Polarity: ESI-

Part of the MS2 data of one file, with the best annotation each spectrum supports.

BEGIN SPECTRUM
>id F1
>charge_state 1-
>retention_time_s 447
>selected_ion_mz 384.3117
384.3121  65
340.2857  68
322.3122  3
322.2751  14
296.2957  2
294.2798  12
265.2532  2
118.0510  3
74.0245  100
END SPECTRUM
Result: Ion formula C22H42NO4-; adduct and structure open. Class: Carboxylic acids and derivatives. Confidence 1.00.
Peak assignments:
- 74.0245 = C2H4NO2-
- 294.2798 = C19H36NO- (C3H6O3 lost)
- 322.2751 = C20H36NO2- (C2H6O2 lost)
- 340.2857 = C20H38NO3- (C2H4O lost)
- 384.3121 = precursor

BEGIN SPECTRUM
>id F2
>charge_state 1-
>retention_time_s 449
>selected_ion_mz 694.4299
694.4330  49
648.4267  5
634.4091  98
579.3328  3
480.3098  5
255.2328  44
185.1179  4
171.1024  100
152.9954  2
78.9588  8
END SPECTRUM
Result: Ion formula C34H65NO11P-; adduct and structure open. Class: Glycerophospholipids. Confidence 1.00.
Peak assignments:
- 78.9588 = O3P-
- 171.1024 = C9H15O3-
- 255.2328 = C16H31O2-
- 480.3098 = C23H47NO7P-
- 634.4091 = C32H61NO9P- (C2H4O2 lost)
- 648.4267 = C33H63NO9P- (CH2O2 lost)
- 694.4330 = precursor

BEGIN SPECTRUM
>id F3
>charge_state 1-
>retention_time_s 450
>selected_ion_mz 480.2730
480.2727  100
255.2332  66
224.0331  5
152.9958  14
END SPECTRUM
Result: C22H43NO8P-; most likely C22H44NO8P as [M-H]-. No structure assigned. Class: Glycerophospholipids. Confidence 0.99.
Possible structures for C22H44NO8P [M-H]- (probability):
- CCCCCCCCCCCCCCCC(=O)OCC(O)COP(=O)(O)OCCNC=O (in silico) (10%)
- CCCCCCCCCCCCCCCC(=O)OCC(COP(=O)(O)OCCN)OC=O (in silico) (7%)
- something else (83%)
Peak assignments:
- 152.9958 = C3H6O5P-
- 224.0331 = C6H11NO6P-
- 255.2332 = C16H31O2-
- 480.2727 = precursor

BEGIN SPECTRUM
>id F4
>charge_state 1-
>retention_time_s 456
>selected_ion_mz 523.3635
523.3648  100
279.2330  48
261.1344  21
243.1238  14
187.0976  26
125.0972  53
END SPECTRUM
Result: Ion formula C30H51O7-; adduct and structure open. Class: Glycerolipids. Confidence 0.99.
Peak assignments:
- 125.0972 = C8H13O-
- 187.0976 = C9H15O4-
- 243.1238 = C12H19O5-
- 261.1344 = C12H21O6-
- 279.2330 = C18H31O2-
- 523.3648 = precursor

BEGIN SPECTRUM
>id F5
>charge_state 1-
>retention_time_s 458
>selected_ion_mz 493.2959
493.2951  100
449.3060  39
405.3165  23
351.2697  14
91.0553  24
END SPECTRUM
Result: C31H41O5-; most likely C31H42O5 as [M-H]-. No structure assigned. Confidence 0.96.
Peak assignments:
- 91.0553 = C7H7-
- 351.2697 = C25H35O-
- 405.3165 = C29H41O- (C2O4 lost)
- 449.3060 = C30H41O3- (CO2 lost)
- 493.2951 = precursor

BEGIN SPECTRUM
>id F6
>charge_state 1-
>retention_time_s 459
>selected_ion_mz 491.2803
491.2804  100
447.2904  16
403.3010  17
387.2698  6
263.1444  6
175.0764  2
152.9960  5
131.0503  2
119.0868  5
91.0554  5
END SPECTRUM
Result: Tentative composition C31H39O5-. Confidence 0.74.
Peak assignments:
- 91.0554 = C7H7-
- 119.0868 = C9H11-
- 131.0503 = C9H7O-
- 175.0764 = C11H11O2-
- 263.1444 = C19H19O-
- 387.2698 = C28H35O-
- 403.3010 = C29H39O- (C2O4 lost)
- 447.2904 = C30H39O3- (CO2 lost)
- 491.2804 = precursor

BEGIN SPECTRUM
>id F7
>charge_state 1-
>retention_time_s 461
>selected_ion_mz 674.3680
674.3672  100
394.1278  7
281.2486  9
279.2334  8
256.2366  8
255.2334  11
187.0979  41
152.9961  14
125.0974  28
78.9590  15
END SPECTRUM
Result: C33H57NO11P-; most likely C33H58NO11P as [M-H]-. No structure assigned. Class: Glycerophospholipids. Confidence 0.96.
Peak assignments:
- 78.9590 = O3P-
- 125.0974 = C8H13O-
- 152.9961 = C3H6O5P-
- 187.0979 = C9H15O4-
- 255.2334 = C16H31O2-
- 279.2334 = C18H31O2-
- 281.2486 = C18H33O2-
- 394.1278 = C15H25NO9P-
- 674.3672 = precursor

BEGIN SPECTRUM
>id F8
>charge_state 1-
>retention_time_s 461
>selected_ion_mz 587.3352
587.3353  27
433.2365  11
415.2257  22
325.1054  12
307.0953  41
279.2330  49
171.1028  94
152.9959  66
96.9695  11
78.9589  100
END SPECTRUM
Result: Ion formula C30H52O9P-; adduct and structure open. Class: Glycerophospholipids. Confidence 1.00.
Peak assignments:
- 78.9589 = O3P-
- 96.9695 = H2O4P-
- 152.9959 = C3H6O5P-
- 171.1028 = C9H15O3-
- 279.2330 = C18H31O2-
- 307.0953 = C12H20O7P-
- 325.1054 = C12H22O8P-
- 415.2257 = C21H36O6P-
- 433.2365 = C21H38O7P-
- 587.3353 = precursor

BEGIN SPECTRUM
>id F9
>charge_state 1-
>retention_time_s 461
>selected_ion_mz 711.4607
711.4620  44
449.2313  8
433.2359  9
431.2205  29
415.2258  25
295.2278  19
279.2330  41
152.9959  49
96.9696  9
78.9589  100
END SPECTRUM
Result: Ion formula C39H68O9P-; adduct and structure open. Class: Glycerophospholipids. Confidence 1.00.
Peak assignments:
- 78.9589 = O3P-
- 96.9696 = H2O4P-
- 152.9959 = C3H6O5P-
- 279.2330 = C18H31O2-
- 295.2278 = C18H31O3-
- 415.2258 = C21H36O6P-
- 431.2205 = C21H36O7P-
- 433.2359 = C21H38O7P-
- 449.2313 = C21H38O8P-
- 711.4620 = precursor

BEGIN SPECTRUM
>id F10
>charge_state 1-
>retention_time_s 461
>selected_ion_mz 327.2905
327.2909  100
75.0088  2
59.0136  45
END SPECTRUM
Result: Ion formula C20H39O3-; adduct and structure open. Confidence 0.97.
Peak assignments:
- 59.0136 = C2H3O2-
- 75.0088 = C2H3O3-
- 327.2909 = precursor

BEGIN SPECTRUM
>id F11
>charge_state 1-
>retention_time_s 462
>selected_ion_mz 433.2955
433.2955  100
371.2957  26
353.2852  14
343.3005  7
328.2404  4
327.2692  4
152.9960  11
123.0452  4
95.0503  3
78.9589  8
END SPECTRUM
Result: Ion formula C26H41O5-; adduct and structure open. Another ion of the same compound would help confirm this. Confidence 0.91.
Peak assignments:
- 95.0503 = C6H7O-
- 123.0452 = C7H7O2-
- 327.2692 = C23H35O-
- 328.2404 = C22H32O2-•
- 343.3005 = C24H39O- (C2H2O4 lost)
- 353.2852 = C25H37O- (CH4O4 lost)
- 371.2957 = C25H39O2- (CH2O3 lost)
- 433.2955 = precursor

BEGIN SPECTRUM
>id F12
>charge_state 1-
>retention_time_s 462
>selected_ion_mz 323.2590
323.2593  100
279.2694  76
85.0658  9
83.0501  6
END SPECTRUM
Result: C20H35O3-; most likely C20H36O3 as [M-H]-. No structure assigned. Confidence 0.99.
Peak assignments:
- 83.0501 = C5H7O-
- 85.0658 = C5H9O-
- 279.2694 = C19H35O- (CO2 lost)
- 323.2593 = precursor

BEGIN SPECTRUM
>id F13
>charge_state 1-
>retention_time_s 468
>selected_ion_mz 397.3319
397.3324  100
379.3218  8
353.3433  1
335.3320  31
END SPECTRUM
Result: Ion formula C24H45O4-; adduct and structure open. Class: Fatty Acyls. Confidence 1.00.
Peak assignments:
- 335.3320 = C23H43O- (CH2O3 lost)
- 379.3218 = C24H43O3- (H2O lost)
- 397.3324 = precursor

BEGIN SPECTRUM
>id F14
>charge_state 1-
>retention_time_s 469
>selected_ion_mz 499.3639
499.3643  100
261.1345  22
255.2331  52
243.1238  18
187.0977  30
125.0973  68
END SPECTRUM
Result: Ion formula C28H51O7-; adduct and structure open. Class: Glycerolipids. Confidence 1.00.
Peak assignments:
- 125.0973 = C8H13O-
- 187.0977 = C9H15O4-
- 243.1238 = C12H19O5-
- 255.2331 = C16H31O2-
- 261.1345 = C12H21O6-
- 499.3643 = precursor

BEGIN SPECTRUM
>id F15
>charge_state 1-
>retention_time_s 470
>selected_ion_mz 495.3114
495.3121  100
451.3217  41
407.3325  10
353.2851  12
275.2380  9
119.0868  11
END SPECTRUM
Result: C31H43O5-; most likely C31H44O5 as [M-H]-. No structure assigned. Confidence 0.98.
Peak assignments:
- 119.0868 = C9H11-
- 275.2380 = C19H31O-
- 353.2851 = C25H37O-
- 407.3325 = C29H43O- (C2O4 lost)
- 451.3217 = C30H43O3- (CO2 lost)
- 495.3121 = precursor

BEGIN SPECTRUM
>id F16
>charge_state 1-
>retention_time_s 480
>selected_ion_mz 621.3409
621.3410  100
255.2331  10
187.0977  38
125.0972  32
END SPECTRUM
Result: C30H54O11P-; most likely C30H55O11P as [M-H]-. No structure assigned. Class: Glycerophospholipids. Confidence 0.98.
Peak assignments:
- 125.0972 = C8H13O-
- 187.0977 = C9H15O4-
- 255.2331 = C16H31O2-
- 621.3410 = precursor

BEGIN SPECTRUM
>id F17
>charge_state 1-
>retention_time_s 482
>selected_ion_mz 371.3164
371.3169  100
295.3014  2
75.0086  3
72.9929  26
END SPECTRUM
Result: Ion formula C22H43O4-; adduct and structure open. Class: Fatty Acyls. Confidence 0.97.
Peak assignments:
- 72.9929 = C2HO3-
- 75.0086 = C2H3O3-
- 295.3014 = C20H39O- (C2H4O3 lost)
- 371.3169 = precursor

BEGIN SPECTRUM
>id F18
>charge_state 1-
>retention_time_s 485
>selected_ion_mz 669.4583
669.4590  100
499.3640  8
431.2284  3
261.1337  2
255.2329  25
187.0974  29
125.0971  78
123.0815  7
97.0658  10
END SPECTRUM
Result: Ion formula C37H65O10-; adduct and structure open. Class: Glycerolipids. Confidence 1.00.
Peak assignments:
- 97.0658 = C6H9O-
- 123.0815 = C8H11O-
- 125.0971 = C8H13O-
- 187.0974 = C9H15O4-
- 255.2329 = C16H31O2-
- 431.2284 = C21H35O9-
- 499.3640 = C28H51O7-
- 669.4590 = precursor

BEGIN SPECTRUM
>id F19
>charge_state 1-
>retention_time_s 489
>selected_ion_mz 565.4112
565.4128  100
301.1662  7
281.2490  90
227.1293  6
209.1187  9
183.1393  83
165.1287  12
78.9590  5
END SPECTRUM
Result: Ion formula C33H57O7-; adduct and structure open. Confidence 0.99.
Peak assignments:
- 165.1287 = C11H17O-
- 183.1393 = C11H19O2-
- 209.1187 = C12H17O3-
- 227.1293 = C12H19O4-
- 281.2490 = C18H33O2-
- 301.1662 = C15H25O6-
- 565.4128 = precursor

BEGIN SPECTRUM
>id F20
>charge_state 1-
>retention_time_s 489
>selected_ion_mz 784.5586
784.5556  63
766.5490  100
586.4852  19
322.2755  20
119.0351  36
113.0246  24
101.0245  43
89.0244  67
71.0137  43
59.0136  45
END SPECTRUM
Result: Ion formula C43H78NO11-; adduct and structure open. Confidence 0.94.
Peak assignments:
- 59.0136 = C2H3O2-
- 71.0137 = C3H3O2-
- 89.0244 = C3H5O3-
- 101.0245 = C4H5O3-
- 113.0246 = C5H5O3-
- 119.0351 = C4H7O4-
- 322.2755 = C20H36NO2-
- 586.4852 = C37H64NO4-
- 766.5490 = C43H76NO10- (H2O lost)
- 784.5556 = precursor

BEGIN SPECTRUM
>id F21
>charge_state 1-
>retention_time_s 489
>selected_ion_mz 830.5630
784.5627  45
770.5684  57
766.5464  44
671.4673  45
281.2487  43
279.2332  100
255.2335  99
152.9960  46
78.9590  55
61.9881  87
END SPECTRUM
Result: Ion formula C44H80NO13-; adduct and structure open. Another ion of the same compound would help confirm this. Confidence 0.92.
Peak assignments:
- 255.2335 = C16H31O2-
- 279.2332 = C18H31O2-
- 281.2487 = C18H33O2-
- 766.5464 = C43H76NO10- (CH2O2 + H2O lost)

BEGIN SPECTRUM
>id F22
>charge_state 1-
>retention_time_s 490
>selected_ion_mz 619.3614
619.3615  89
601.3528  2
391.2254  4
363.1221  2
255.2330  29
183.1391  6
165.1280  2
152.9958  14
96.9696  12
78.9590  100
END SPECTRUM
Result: Ion formula C31H56O10P-; adduct and structure open. Class: Glycerophospholipids. Confidence 0.98.
Peak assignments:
- 78.9590 = O3P-
- 96.9696 = H2O4P-
- 152.9958 = C3H6O5P-
- 183.1391 = C11H19O2-
- 255.2330 = C16H31O2-
- 619.3615 = precursor

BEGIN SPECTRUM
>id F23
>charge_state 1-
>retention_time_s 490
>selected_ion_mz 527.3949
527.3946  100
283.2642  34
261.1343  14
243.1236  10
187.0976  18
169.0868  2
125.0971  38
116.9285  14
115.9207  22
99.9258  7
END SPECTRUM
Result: Ion formula C30H55O7-; adduct and structure open. Class: Glycerolipids. Confidence 1.00.
Peak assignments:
- 125.0971 = C8H13O-
- 169.0868 = C9H13O3-
- 187.0976 = C9H15O4-
- 243.1236 = C12H19O5-
- 261.1343 = C12H21O6-
- 283.2642 = C18H35O2-
- 527.3946 = precursor

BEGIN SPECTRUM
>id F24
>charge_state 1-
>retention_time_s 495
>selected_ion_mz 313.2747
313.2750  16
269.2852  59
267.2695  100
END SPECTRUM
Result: Ion formula C19H37O3-; adduct and structure open. Confidence 1.00.
Peak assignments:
- 267.2695 = C18H35O- (CH2O2 lost)
- 269.2852 = C18H37O- (CO2 lost)
- 313.2750 = precursor

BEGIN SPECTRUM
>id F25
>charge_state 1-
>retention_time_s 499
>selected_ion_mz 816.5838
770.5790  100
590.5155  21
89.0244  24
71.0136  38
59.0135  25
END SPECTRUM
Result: Ion formula C44H82NO12-; adduct and structure open. Confidence 0.94.
Peak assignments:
- 59.0135 = C2H3O2-
- 71.0136 = C3H3O2-
- 89.0244 = C3H5O3-
- 590.5155 = C37H68NO4-
- 770.5790 = C43H80NO10- (CH2O2 lost)

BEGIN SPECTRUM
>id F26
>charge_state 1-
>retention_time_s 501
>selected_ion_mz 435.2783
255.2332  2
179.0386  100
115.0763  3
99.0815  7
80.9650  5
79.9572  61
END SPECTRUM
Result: Tentative composition C22H43O6S-. Confidence 0.52.
Peak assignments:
- 80.9650 = HO3S-
- 99.0815 = C6H11O-
- 179.0386 = C6H11O4S-

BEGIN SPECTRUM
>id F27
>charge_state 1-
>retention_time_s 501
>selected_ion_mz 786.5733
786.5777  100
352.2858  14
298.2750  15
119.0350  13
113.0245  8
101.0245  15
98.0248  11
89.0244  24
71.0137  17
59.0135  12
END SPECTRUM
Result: Ion formula C43H80NO11-; adduct and structure open. Class: Sphingolipids. Confidence 0.97.
Peak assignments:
- 59.0135 = C2H3O2-
- 71.0137 = C3H3O2-
- 89.0244 = C3H5O3-
- 98.0248 = C4H4NO2-
- 101.0245 = C4H5O3-
- 113.0245 = C5H5O3-
- 119.0350 = C4H7O4-
- 298.2750 = C18H36NO2-
- 352.2858 = C21H38NO3-
- 786.5777 = precursor

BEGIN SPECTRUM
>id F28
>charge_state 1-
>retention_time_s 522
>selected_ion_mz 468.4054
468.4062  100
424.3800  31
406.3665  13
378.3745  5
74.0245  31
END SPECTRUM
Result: C28H54NO4-; most likely C28H55NO4 as [M-H]-. No structure assigned. Class: Carboxylic acids and derivatives. Confidence 0.99.
Possible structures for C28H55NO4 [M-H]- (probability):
- Thr-C24:0, CCCCCCCCCCCCCCCCCCCCCCCC(=O)NC(C(=O)O)C(C)O (in silico) (16%)
- something else (84%)
Peak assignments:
- 74.0245 = C2H4NO2-
- 378.3745 = C25H48NO- (C3H6O3 lost)
- 424.3800 = C26H50NO3- (C2H4O lost)
- 468.4062 = precursor

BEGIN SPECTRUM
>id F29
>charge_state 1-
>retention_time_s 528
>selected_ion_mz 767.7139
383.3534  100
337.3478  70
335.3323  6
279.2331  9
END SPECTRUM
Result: Ion formula C48H95O6-; adduct and structure open. Class: Fatty Acyls. Confidence 0.99.
Peak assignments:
- 279.2331 = C18H31O2-
- 335.3323 = C23H43O-
- 337.3478 = C23H45O-
- 383.3534 = C24H47O3-

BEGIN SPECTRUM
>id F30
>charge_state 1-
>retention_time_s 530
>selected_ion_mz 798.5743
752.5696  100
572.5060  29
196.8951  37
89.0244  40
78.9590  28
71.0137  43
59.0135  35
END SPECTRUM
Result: Ion formula C44H80NO11-; adduct and structure open. Confidence 1.00.
Peak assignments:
- 59.0135 = C2H3O2-
- 71.0137 = C3H3O2-
- 89.0244 = C3H5O3-
- 572.5060 = C37H66NO3-
- 752.5696 = C43H78NO9- (CH2O2 lost)

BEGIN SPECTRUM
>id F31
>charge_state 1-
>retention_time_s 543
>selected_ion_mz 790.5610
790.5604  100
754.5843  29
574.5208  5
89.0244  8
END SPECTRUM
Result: Lipid HexCer 37:2;O3 (C43H81NO9, [M+Cl]-); chains and positions are not fixed. Another ion of the same compound would help confirm this. Confidence 0.90.
Peak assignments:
- 89.0244 = C3H5O3-
- 574.5208 = C37H68NO3-
- 754.5843 = C43H80NO9- (HCl lost)
- 790.5604 = precursor

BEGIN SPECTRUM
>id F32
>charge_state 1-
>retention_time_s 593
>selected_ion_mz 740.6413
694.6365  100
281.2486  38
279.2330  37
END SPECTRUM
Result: Ion formula C44H86NO7-; adduct and structure open. Class: Sphingolipids. Confidence 0.91.
Peak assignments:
- 279.2330 = C18H31O2-
- 281.2486 = C18H33O2-
- 694.6365 = C43H84NO5- (CH2O2 lost)

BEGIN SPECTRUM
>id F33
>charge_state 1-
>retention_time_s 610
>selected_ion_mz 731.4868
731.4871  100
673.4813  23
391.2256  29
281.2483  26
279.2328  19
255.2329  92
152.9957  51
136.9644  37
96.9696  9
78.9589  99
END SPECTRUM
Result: C39H72O10P-; most likely C39H73O10P as [M-H]-. No structure assigned. Class: Glycerophospholipids. Confidence 0.93.
Possible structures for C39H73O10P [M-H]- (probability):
- CCCCCCCCC=CCCCCCCCC(=O)OC(COC(=O)CCCCCCCCCCCCCCC)COP(=O)(O)OCC(=O)O (in silico) (17%)
- CCCCCCCCC=CCCCCCCCC(=O)OCC(COP(=O)(O)OCC(=O)O)OC(=O)CCCCCCCCCCCCCCC (in silico) (3%)
- something else (80%)
Peak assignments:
- 78.9589 = O3P-
- 96.9696 = H2O4P-
- 136.9644 = C2H2O5P-
- 152.9957 = C3H6O5P-
- 255.2329 = C16H31O2-
- 279.2328 = C18H31O2-
- 281.2483 = C18H33O2-
- 391.2256 = C19H36O6P-
- 673.4813 = C37H70O8P- (C2H2O2 lost)
- 731.4871 = precursor

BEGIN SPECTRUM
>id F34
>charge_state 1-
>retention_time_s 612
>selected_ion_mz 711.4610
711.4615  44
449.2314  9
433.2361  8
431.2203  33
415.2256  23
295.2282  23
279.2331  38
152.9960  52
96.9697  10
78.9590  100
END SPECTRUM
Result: Ion formula C39H68O9P-; adduct and structure open. Class: Glycerophospholipids. Confidence 1.00.
Peak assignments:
- 78.9590 = O3P-
- 96.9697 = H2O4P-
- 152.9960 = C3H6O5P-
- 279.2331 = C18H31O2-
- 295.2282 = C18H31O3-
- 415.2256 = C21H36O6P-
- 431.2203 = C21H36O7P-
- 433.2361 = C21H38O7P-
- 449.2314 = C21H38O8P-
- 711.4615 = precursor

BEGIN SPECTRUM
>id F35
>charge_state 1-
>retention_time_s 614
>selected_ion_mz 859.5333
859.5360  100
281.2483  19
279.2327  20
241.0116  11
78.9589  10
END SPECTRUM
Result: C45H80O13P-; most likely C45H81O13P as [M-H]-. No structure assigned. Class: Glycerophospholipids. Confidence 0.99.
Peak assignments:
- 78.9589 = O3P-
- 241.0116 = C6H10O8P-
- 279.2327 = C18H31O2-
- 281.2483 = C18H33O2-
- 859.5360 = precursor
